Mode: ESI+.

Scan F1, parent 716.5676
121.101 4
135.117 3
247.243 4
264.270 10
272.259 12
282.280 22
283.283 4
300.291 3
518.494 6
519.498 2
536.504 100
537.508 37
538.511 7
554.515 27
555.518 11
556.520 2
C40H78NO9+; most likely C40H77NO9 as [M+H]+. No structure assigned. Class: Sphingolipids. RT = 10.1 min.
Fragment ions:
  264.270: C18H34N+
  272.259: C16H34NO2+
  282.280: C18H36NO+
  518.494: C34H64NO2+
  536.504: C34H66NO3+
  554.515: C34H68NO4+

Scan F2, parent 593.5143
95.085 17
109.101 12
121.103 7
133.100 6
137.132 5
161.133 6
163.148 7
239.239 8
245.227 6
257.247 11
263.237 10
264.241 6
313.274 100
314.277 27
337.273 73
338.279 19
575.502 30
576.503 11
C37H69O5+; most likely C37H68O5 as [M+H]+. No structure assigned. Class: Glycerolipids. RT = 11.2 min.
Fragment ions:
  95.085: C7H11+
  109.101: C8H13+
  133.100: C10H13+
  137.132: C10H17+
  161.133: C12H17+
  163.148: C12H19+
  245.227: C18H29+
  257.247: C16H33O2+
  263.237: C18H31O+
  313.274: C19H37O3+
  575.502: C37H67O4+ (H2O lost)

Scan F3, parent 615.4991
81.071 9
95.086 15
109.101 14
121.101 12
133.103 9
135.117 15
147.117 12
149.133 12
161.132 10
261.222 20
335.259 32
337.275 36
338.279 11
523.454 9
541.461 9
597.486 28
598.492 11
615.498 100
Ion formula probably C39H67O5+. RT = 9.9 min.
Fragment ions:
  81.071: C6H9+
  95.086: C7H11+
  109.101: C8H13+
  121.101: C9H13+
  135.117: C10H15+
  147.117: C11H15+
  149.133: C11H17+
  161.132: C12H17+
  261.222: C18H29O+
  335.259: C21H35O3+
  337.275: C21H37O3+
  541.461: C36H61O3+ (C3H6O2 lost)
  597.486: C39H65O4+ (H2O lost)
  615.498: C39H67O5+ (precursor)

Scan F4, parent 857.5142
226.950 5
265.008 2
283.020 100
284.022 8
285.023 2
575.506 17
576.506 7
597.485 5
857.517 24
C43H79NaO13P+; most likely C43H79O13P as [M+Na]+. No structure assigned. Class: Glycerophospholipids. RT = 13.2 min.
Fragment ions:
  283.020: C6H13NaO9P+
  575.506: C37H67O4+
  857.517: C43H79NaO13P+ (precursor)

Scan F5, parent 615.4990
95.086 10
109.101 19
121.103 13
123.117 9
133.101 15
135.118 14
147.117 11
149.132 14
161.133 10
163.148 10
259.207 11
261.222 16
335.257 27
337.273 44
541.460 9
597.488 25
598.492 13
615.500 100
Ion formula probably C39H67O5+. RT = 10.5 min.
Fragment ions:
  95.086: C7H11+
  109.101: C8H13+
  123.117: C9H15+
  133.101: C10H13+
  147.117: C11H15+
  149.132: C11H17+
  161.133: C12H17+
  163.148: C12H19+
  261.222: C18H29O+
  335.257: C21H35O3+
  337.273: C21H37O3+
  541.460: C36H61O3+ (C3H6O2 lost)
  597.488: C39H65O4+ (H2O lost)
  615.500: C39H67O5+ (precursor)

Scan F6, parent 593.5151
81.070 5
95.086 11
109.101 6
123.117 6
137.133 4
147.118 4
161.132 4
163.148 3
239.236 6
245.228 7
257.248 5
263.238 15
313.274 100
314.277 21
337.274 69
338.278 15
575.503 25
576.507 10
C37H69O5+; most likely C37H68O5 as [M+H]+. No structure assigned. Class: Glycerolipids. RT = 10.6 min.
Fragment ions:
  81.070: C6H9+
  95.086: C7H11+
  109.101: C8H13+
  123.117: C9H15+
  137.133: C10H17+
  245.228: C18H29+
  257.248: C16H33O2+
  263.238: C18H31O+
  313.274: C19H37O3+
  337.274: C21H37O3+
  575.503: C37H67O4+ (H2O lost)

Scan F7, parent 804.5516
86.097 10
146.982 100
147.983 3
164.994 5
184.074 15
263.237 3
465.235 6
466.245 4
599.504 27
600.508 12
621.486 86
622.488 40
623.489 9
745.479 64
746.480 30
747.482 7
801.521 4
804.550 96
Ion formula C44H80NNaO8P+; adduct and structure open. Class: Glycerophospholipids. RT = 9.4 min.
Fragment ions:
  86.097: C5H12N+
  146.982: C2H5NaO4P+
  599.504: C39H67O4+
  745.479: C41H71NaO8P+ (C3H9N lost)
  804.550: C44H80NNaO8P+ (precursor)

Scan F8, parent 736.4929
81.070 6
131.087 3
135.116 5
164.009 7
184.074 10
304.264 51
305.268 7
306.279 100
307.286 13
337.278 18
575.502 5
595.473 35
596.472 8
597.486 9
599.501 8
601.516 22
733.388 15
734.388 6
Ion formula C41H71NO8P+; adduct and structure open. RT = 9.7 min.
Fragment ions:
  81.070: C6H9+
  135.116: C10H15+
  184.074: C5H15NO4P+
  304.264: C20H34NO+
  306.279: C20H36NO+
  337.278: C24H35N+•
  575.502: C37H67O4+
  595.473: C39H63O4+

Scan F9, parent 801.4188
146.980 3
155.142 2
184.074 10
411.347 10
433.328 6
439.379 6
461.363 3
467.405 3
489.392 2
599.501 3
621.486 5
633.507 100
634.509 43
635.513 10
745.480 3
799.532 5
Not annotated. RT = 10.3 min

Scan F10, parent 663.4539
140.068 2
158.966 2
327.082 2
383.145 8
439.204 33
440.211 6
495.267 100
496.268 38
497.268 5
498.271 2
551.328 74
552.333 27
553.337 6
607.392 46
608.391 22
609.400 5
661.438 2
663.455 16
Putatively Tris(2,4-di-tert-butylphenyl)phosphate (C42H63O4P, [M+H]+): CC(C)(C)c1ccc(OP(=O)(Oc2ccc(C(C)(C)C)cc2C(C)(C)C)Oc2ccc(C(C)(C)C)cc2C(C)(C)C)c(C(C)(C)C)c1. Belongs to Organic phosphoric acids and derivatives. RT = 11.9 min.
Fragment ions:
  439.204: C26H32O4P+
  495.267: C30H40O4P+
  551.328: C34H48O4P+
  607.392: C38H56O4P+ (C4H8 lost)
  663.455: C42H64O4P+ (precursor)

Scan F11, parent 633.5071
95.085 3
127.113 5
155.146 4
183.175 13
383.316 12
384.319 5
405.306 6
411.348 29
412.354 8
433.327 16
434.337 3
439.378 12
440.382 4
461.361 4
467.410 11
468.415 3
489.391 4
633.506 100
C37H70NaO6+; most likely C37H70O6 as [M+Na]+. No structure assigned. Class: Glycerolipids. RT = 10.3 min.
Fragment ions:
  95.085: C7H11+
  127.113: C8H15O+
  183.175: C12H23O+
  383.316: C23H43O4+
  411.348: C25H47O4+
  439.378: C27H51O4+
  461.361: C27H50NaO4+
  467.410: C29H55O4+
  489.391: C29H54NaO4+
  633.506: C37H70NaO6+ (precursor)

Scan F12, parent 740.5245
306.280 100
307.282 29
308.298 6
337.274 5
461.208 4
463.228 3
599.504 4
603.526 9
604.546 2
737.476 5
LNAPE 18:2/N-18:2, CCCCCC=CCC=CCCCCCCCC(=O)NCCOP(=O)(O)OCC(O)COC(=O)CCCCCCCC=CCC=CCCCCC or a close isomer (C41H74NO8P, [M+H]+). RT = 11.6 min.
Candidates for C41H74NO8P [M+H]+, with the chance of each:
  0.47 LNAPE 18:2/N-18:2, CCCCCC=CCC=CCCCCCCCC(=O)NCCOP(=O)(O)OCC(O)COC(=O)CCCCCCCC=CCC=CCCCCC
  0.53 something else
Fragment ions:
  306.280: C20H36NO+
  337.274: C21H37O3+

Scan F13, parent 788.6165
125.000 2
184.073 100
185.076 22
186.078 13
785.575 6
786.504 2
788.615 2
Fragments are those of a phosphatidylcholine. Mass fits PC 36:1, C44H86NO8P, as [M+H]+. RT = 9.5 min.
Fragment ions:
  184.073: C5H15NO4P+
  788.615: C44H87NO8P+ (precursor)

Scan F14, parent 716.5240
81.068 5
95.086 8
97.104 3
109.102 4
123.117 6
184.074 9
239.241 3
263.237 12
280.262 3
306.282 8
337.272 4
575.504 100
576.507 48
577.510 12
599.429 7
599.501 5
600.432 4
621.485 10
Ion formula C39H75NO8P+; adduct and structure open. Class: Glycerophospholipids. RT = 9.6 min.
Fragment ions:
  95.086: C7H11+
  123.117: C9H15+
  184.074: C5H15NO4P+
  263.237: C18H31O+
  575.504: C37H67O4+
  621.485: C34H70O7P+ (C5H5NO lost)

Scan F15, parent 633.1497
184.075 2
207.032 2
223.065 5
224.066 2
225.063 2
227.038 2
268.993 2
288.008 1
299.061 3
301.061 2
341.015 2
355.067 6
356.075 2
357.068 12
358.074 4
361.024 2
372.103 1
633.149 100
Unassigned. RT = 9.6 min

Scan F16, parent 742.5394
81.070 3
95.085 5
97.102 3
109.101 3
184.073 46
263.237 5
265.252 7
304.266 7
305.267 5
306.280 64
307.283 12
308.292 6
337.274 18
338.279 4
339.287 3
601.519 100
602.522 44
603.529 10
Ion formula C41H77NO8P+; adduct and structure open. Class: Glycerophospholipids. RT = 9.8 min.
Fragment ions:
  95.085: C7H11+
  184.073: C5H15NO4P+
  263.237: C18H31O+
  265.252: C18H33O+
  306.280: C20H36NO+
  337.274: C21H37O3+
  601.519: C39H69O4+

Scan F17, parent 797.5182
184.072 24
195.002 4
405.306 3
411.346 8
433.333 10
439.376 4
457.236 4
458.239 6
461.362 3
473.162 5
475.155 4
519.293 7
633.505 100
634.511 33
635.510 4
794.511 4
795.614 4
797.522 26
Unknown. RT = 10.2 min

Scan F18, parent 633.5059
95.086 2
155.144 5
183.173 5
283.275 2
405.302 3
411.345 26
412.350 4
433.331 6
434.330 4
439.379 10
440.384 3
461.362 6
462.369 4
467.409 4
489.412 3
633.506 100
C37H70NaO6+; most likely C37H70O6 as [M+Na]+. No structure assigned. Class: Glycerolipids. RT = 10.1 min.
Fragment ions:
  95.086: C7H11+
  155.144: C10H19O+
  411.345: C23H48NaO4+
  433.331: C25H46NaO4+
  439.379: C27H51O4+
  461.362: C27H50NaO4+
  633.506: C37H70NaO6+ (precursor)

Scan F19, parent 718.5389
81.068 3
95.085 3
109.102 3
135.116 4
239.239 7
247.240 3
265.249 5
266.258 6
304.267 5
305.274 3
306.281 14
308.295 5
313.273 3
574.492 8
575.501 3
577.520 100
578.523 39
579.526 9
PE 34:1, C39H76NO8P, [M+H]+; phosphatidylethanolamine by its class-specific fragments. Sum composition; the individual chains are not resolved. RT = 11.0 min.
Fragment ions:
  308.295: C20H38NO+
  577.520: C37H69O4+

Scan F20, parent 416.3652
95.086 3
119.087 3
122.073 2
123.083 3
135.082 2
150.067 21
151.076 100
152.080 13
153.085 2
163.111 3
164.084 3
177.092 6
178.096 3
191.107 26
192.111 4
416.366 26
No confident match or formula. RT = 10.9 min

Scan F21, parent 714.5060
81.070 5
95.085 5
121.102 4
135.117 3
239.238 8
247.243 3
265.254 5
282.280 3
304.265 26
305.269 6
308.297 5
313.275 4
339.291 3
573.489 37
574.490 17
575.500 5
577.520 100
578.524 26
phosphatidylethanolamine; PE 34:3; C39H72NO8P; [M+H]+. RT = 10.7 min.
Fragment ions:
  81.070: C6H9+
  95.085: C7H11+
  239.238: C16H31O+
  265.254: C18H33O+
  304.265: C20H34NO+
  573.489: C37H65O4+
  577.520: C37H69O4+

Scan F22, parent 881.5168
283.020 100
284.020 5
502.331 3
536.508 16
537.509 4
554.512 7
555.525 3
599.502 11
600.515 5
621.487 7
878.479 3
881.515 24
C45H79NaO13P+; most likely C45H79O13P as [M+Na]+. No structure assigned. RT = 9.8 min.
Fragment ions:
  283.020: C6H13NaO9P+
  599.502: C37H68NaO4+
  881.515: C45H79NaO13P+ (precursor)

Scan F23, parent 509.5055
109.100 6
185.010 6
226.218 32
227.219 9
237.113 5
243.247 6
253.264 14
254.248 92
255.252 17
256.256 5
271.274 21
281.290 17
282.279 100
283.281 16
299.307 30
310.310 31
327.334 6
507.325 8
C32H65N2O2+; most likely C32H64N2O2 as [M+H]+. No structure assigned. Class: Fatty Acyls. RT = 11.2 min.
Candidates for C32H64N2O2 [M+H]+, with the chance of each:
  0.50 N-[2-(tetradecanoylamino)ethyl]hexadecanamide, CCCCCCCCCCCCCCCC(=O)NCCNC(=O)CCCCCCCCCCCCC
  0.50 something else
Fragment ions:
  253.264: C16H33N2+
  254.248: C16H32NO+
  271.274: C16H35N2O+
  282.279: C18H36NO+
  299.307: C18H39N2O+
  310.310: C20H40NO+

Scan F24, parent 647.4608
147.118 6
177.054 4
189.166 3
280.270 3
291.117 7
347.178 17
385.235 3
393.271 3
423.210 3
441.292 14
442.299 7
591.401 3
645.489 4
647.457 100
C42H64O3P+; most likely C42H63O3P as [M+H]+. No structure assigned. Class: Benzene and substituted derivatives. RT = 10.4 min.
Candidates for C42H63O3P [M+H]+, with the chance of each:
  0.27 Irgafos 168, CC(C)(C)c1ccc(OP(Oc2ccc(C(C)(C)C)cc2C(C)(C)C)Oc2ccc(C(C)(C)C)cc2C(C)(C)C)c(C(C)(C)C)c1
  0.06 tris(3,5-ditert-butylphenyl) phosphite, CC(C)(C)c1cc(OP(Oc2cc(C(C)(C)C)cc(C(C)(C)C)c2)Oc2cc(C(C)(C)C)cc(C(C)(C)C)c2)cc(C(C)(C)C)c1
  0.67 something else
Fragment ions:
  147.118: C11H15+
  291.117: C23H15+
  347.178: C20H28O3P+
  423.210: C26H32O3P+
  647.457: C42H64O3P+ (precursor)

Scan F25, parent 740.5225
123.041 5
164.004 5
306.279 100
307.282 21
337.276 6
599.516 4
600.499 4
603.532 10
LNAPE 18:2/N-18:2, CCCCCC=CCC=CCCCCCCCC(=O)NCCOP(=O)(O)OCC(O)COC(=O)CCCCCCCC=CCC=CCCCCC or a close isomer (C41H74NO8P, [M+H]+). RT = 11.8 min.
Candidates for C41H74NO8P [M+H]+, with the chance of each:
  0.48 LNAPE 18:2/N-18:2, CCCCCC=CCC=CCCCCCCCC(=O)NCCOP(=O)(O)OCC(O)COC(=O)CCCCCCCC=CCC=CCCCCC
  0.52 something else
Fragment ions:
  306.279: C20H36NO+
  599.516: C36H72O4P+
  600.499: C38H66NO4+

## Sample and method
Source given for the study: food metagenome
Instrument: maXis
Preparation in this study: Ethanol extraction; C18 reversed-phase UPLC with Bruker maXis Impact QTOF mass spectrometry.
This injection: method: C18 RP-UPLC, Bruker maXis Impact QTOF; extract: ethanol; material: food
Dataset: ONR - Human Diet - QTOF
Keywords: food
MassIVE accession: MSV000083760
